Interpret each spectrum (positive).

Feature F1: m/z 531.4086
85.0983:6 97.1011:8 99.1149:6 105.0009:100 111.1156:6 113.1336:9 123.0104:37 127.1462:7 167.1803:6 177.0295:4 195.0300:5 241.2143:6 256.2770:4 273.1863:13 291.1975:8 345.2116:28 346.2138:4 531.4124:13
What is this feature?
Peaks explained: 123.0104 C3H7O3S+, 105.0009 C3H5O2S+. [M+H]+ of C30H58O5S; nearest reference CCCCCCCCCCCCOC(=O)CCSCCC(=O)OCCCCCCC(O)CCCCC, or a close isomer. The spectrum does not place double bonds or branches. Eluted at 7.9 min.

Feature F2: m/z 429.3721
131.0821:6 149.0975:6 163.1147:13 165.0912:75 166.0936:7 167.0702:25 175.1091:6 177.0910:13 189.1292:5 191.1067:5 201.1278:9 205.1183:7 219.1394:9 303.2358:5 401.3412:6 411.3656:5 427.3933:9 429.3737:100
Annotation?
Fragment formulas: 401.3412 C27H45O2+, 219.1394 C14H19O2+, 201.1278 C14H17O+, 191.1067 C12H15O2+, 177.0910 C11H13O2+, 165.0912 C10H13O2+. The ion is C29H49O2+. (p = 0.99). Eluted at 8.1 min.

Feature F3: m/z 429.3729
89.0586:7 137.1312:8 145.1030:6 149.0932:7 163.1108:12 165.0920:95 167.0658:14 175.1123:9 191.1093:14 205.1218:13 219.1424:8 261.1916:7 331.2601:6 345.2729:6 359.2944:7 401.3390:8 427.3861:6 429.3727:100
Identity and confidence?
The ion is C29H49O2+. (p = 0.99). Eluted at 8.1 min.

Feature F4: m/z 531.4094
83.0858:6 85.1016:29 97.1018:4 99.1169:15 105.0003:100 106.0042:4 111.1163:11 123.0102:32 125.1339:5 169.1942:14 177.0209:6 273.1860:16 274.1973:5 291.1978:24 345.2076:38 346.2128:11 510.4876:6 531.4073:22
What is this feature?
Fragment formulas: 345.2076 C18H33O4S+, 123.0102 C3H7O3S+, 105.0003 C3H5O2S+, 85.1016 C6H13+. C30H58O5S, [M+H]+, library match (level 2). SMILES CCCCCCCCCCCCOC(=O)CCSCCC(=O)OCCCCCCC(O)CCCCC Chain isomers are possible. Eluted at 7.9 min.

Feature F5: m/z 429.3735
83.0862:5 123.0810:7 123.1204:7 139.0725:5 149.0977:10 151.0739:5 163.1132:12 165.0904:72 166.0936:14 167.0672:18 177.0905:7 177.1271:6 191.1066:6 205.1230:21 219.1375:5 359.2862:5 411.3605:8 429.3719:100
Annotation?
The ion is C29H49O2+. (p = 0.99). Eluted at 8.1 min.

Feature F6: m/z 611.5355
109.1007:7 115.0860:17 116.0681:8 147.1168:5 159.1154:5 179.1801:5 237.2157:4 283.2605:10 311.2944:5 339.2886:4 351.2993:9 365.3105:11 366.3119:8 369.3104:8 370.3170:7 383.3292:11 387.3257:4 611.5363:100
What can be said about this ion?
Likely formula C36H70N2O5 ([M+H]+, ion C36H71N2O5+). Class: Carboxylic acids and derivatives. (p = 0.87). Eluted at 8.1 min.
Chance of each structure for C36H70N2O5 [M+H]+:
- (3-(tetradecanoyloxy)hexadecanoyl)lysine, CCCCCCCCCCCCCC(=O)OC(CCCCCCCCCCCCC)CC(=O)NC(CCCCN)C(=O)O: 0.06
- CCCCCCCCCCCCCC(=O)OC(CCCCCCCC)CCCCCCCC(=O)NC(CCCN)C(=O)O: 0.03
- CC(C)CCCCCCCCCCCC(CC(=O)NC(CCCN)C(=O)O)OC(=O)CCCCCCCCCCC(C)C (in silico): 0.03
- not listed: 0.88

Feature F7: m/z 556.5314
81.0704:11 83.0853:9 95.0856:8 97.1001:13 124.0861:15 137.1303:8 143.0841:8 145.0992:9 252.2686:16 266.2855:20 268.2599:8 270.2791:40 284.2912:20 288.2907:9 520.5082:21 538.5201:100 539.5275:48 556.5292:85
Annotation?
Peaks explained: 538.5201 C34H68NO3+, 270.2791 C17H36NO+. Likely formula C34H69NO4 ([M+H]+, ion C34H70NO4+). (p = 0.92). Eluted at 8.1 min.

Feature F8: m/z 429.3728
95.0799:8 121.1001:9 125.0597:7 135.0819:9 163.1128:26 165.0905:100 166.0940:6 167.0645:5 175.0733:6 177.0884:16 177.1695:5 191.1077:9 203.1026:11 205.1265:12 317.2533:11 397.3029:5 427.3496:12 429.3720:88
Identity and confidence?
The ion is C29H49O2+. (p = 0.99). Eluted at 8.1 min.

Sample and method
Source: Homo sapiens
Instrument: maXis
Material: feces (swab extract)
Extract: 90% ethanol
Data set: AMG 500 09202016
Accession: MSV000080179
